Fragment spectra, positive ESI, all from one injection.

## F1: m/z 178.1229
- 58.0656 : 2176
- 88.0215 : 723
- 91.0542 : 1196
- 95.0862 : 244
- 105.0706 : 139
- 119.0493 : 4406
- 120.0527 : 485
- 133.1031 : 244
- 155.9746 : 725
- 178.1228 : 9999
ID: Ion formula C11H16NO+; adduct and structure open. RT = 5.1 min.
Ranked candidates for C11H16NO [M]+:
- 0.28 (3-formylphenyl)methyl-trimethylazanium, C[N+](C)(C)Cc1cccc(C=O)c1
- 0.27 (2-formylphenyl)methyl-trimethylazanium, C[N+](C)(C)Cc1ccccc1C=O
- 0.16 trimethyl(phenacyl)azanium, C[N+](C)(C)CC(=O)c1ccccc1
- 0.04 (4-formylphenyl)methyl-trimethylazanium, C[N+](C)(C)Cc1ccc(C=O)cc1
- 0.25 none of these
Peak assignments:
- 178.1228: precursor
- 119.0493: C8H7O+
- 95.0862: C7H11+
- 91.0542: C7H7+
- 58.0656: C3H8N+

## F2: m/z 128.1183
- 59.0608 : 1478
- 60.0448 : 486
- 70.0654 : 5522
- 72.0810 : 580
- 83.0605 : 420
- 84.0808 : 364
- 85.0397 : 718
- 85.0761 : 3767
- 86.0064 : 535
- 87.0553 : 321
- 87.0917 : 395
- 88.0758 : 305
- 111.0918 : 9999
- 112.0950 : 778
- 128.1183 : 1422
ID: Ion formula C6H14N3+; adduct and structure open. RT = 5.6 min.
Ranked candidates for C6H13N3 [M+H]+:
- 0.10 2-(2-methyl-4,5-dihydroimidazol-1-yl)ethanamine, CC1=NCCN1CCN
- 0.90 none of these
Peak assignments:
- 128.1183: precursor
- 111.0918: C6H11N2+
- 85.0761: C4H9N2+
- 83.0605: C4H7N2+
- 72.0810: C4H10N+
- 70.0654: C4H8N+
- 59.0608: C2H7N2+

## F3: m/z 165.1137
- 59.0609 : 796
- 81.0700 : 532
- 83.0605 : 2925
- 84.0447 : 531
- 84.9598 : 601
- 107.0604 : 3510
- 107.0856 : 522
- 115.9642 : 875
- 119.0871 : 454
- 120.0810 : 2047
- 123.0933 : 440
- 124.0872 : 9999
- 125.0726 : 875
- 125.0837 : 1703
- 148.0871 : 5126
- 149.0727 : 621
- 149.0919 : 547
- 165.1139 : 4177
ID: Ion formula C8H13N4+; adduct and structure open. RT = 5.3 min.
Peak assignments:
- 165.1139: precursor
- 148.0871: C8H10N3+
- 124.0872: C6H10N3+
- 107.0604: C6H7N2+
- 83.0605: C4H7N2+
- 81.0700: C6H9+
- 59.0609: C2H7N2+

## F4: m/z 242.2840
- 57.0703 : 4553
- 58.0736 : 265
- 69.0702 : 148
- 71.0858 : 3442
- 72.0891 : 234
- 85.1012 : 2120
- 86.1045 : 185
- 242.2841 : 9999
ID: Ion formula C16H36N+; adduct and structure open. Class: Organonitrogen compounds. RT = 5.5 min.
Peak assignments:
- 242.2841: precursor
- 85.1012: C6H13+
- 71.0858: C5H11+
- 57.0703: C4H9+

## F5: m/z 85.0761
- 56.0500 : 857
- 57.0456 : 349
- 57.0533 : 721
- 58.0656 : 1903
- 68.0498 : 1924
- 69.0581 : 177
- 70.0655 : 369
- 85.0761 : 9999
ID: Ion formula C4H9N2+; adduct and structure open. RT = 5.7 min.
Peak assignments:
- 85.0761: precursor
- 68.0498: C4H6N+
- 58.0656: C3H8N+
- 57.0456: C2H5N2+
- 56.0500: C3H6N+

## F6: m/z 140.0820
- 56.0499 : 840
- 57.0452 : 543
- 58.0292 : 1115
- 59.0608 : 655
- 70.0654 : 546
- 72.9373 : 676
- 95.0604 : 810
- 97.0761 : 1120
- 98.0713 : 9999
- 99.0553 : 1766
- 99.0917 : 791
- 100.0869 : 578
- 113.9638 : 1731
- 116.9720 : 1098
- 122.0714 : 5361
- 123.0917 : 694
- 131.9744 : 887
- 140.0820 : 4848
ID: Likely formula C6H9N3O ([M+H]+, ion C6H10N3O+). RT = 5.7 min.
Peak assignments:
- 140.0820: precursor
- 122.0714: C6H8N3+
- 99.0553: C4H7N2O+
- 98.0713: C4H8N3+
- 97.0761: C5H9N2+
- 95.0604: C5H7N2+
- 70.0654: C4H8N+
- 59.0608: C2H7N2+
- 58.0292: C2H4NO+
- 57.0452: C2H5N2+
- 56.0499: C3H6N+

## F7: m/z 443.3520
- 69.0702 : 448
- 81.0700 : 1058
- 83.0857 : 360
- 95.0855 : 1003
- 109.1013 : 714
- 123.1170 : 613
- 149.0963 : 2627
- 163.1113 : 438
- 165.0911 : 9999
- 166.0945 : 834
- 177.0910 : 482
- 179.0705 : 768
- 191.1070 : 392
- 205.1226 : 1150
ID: Ion formula C29H47O3+; adduct and structure open. RT = 5.5 min.
Peak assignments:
- 205.1226: C13H17O2+
- 179.0705: C10H11O3+
- 177.0910: C11H13O2+
- 165.0911: C10H13O2+
- 163.1113: C11H15O+
- 149.0963: C10H13O+
- 123.1170: C9H15+
- 109.1013: C8H13+
- 95.0855: C7H11+
- 81.0700: C6H9+
- 69.0702: C5H9+

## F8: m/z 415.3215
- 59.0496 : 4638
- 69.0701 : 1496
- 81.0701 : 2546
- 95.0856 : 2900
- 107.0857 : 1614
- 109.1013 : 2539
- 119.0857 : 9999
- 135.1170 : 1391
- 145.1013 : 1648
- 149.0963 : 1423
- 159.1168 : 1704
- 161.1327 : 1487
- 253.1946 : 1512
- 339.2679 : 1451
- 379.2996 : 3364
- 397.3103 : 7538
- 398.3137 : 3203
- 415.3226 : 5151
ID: Best ion formula, uncertain: C27H43O3+. RT = 5.3 min.
Ranked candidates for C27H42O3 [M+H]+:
- 0.07 CC(C=CCC(C)(C)O)C1CCC2C3=CC=C4CC(O)CC(O)C4(C)C3CCC21C
- 0.04 CC(C=CCC(C)(C)O)C1CCC2C3C(=O)C=C4CC(O)CCC4(C)C3CCC12C
- 0.04 CC1=C(C=CC2=CCCC3(C)C2CCC3C(C)CCCC(C)(C)O)CC(O)CC1=O
- 0.85 none of these
Peak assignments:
- 415.3226: precursor
- 397.3103: C27H41O2+
- 379.2996: C27H39O+
- 339.2679: C24H35O+
- 253.1946: C19H25+
- 161.1327: C12H17+
- 159.1168: C12H15+
- 149.0963: C10H13O+
- 145.1013: C11H13+
- 135.1170: C10H15+
- 119.0857: C9H11+
- 109.1013: C8H13+
- 107.0857: C8H11+
- 95.0856: C7H11+
- 81.0701: C6H9+
- 69.0701: C5H9+
- 59.0496: C3H7O+

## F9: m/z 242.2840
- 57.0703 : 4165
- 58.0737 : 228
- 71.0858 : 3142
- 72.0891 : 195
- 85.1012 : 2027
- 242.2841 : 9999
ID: Ion formula C16H36N+; adduct and structure open. Class: Organonitrogen compounds. RT = 5.3 min.
Peak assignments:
- 242.2841: precursor
- 85.1012: C6H13+
- 71.0858: C5H11+
- 57.0703: C4H9+

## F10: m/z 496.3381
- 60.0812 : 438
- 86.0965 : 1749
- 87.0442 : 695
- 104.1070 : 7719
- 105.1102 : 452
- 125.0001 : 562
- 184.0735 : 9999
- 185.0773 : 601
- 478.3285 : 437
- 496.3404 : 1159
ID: Lipid: LPC 16:0 (C24H50NO7P, [M+H]+). RT = 5.7 min.
Peak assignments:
- 496.3404: precursor
- 478.3285: C24H49NO6P+
- 184.0735: C5H15NO4P+
- 125.0001: C2H6O4P+
- 104.1070: C5H14NO+
- 87.0442: C4H7O2+
- 86.0965: C5H12N+
- 60.0812: C3H10N+

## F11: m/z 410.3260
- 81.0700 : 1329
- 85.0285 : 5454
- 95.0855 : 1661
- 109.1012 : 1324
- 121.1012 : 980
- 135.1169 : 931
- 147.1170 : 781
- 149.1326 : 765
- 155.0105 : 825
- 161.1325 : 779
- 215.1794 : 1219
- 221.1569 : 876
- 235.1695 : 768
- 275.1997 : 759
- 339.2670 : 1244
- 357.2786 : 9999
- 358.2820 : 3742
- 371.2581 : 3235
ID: Likely formula C24H40O4 ([M+NH4]+, ion C24H44NO4+). Class: Steroids and steroid derivatives. RT = 5.2 min.
Peak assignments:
- 357.2786: C24H37O2+
- 339.2670: C24H35O+
- 235.1695: C15H23O2+
- 215.1794: C16H23+
- 161.1325: C12H17+
- 149.1326: C11H17+
- 147.1170: C11H15+
- 135.1169: C10H15+
- 121.1012: C9H13+
- 109.1012: C8H13+
- 95.0855: C7H11+
- 85.0285: C4H5O2+
- 81.0700: C6H9+

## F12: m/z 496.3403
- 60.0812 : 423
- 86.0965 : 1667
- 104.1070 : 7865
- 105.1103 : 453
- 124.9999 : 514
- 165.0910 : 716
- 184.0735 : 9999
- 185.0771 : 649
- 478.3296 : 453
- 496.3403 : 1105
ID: LPC 16:0, C24H50NO7P, [M+H]+; lysophosphatidylcholine by its class-specific fragments. The spectrum gives chain length, not branching or attachment site. RT = 5.5 min.
Peak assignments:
- 496.3403: precursor
- 478.3296: C24H49NO6P+
- 184.0735: C5H15NO4P+
- 165.0910: C10H13O2+
- 124.9999: C2H6O4P+
- 104.1070: C5H14NO+
- 86.0965: C5H12N+
- 60.0812: C3H10N+

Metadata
Sample origin: Mus musculus
Acquired on: Q-Exactive
Preparation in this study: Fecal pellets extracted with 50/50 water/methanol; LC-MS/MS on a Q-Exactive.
Medium: high-fat diet
Setting: In chamber
Extract: 50/50 water/methanol
Latitude and longitude as deposited: 32.84 N, 117.26 W
Genotype: LDLR knockout
Cage: 6
Material: feces
Time: collection 9
Treatment: intermittent hypoxia (IHH)
Dose: 6 weeks
Study: Mouse Fecal Metabolites
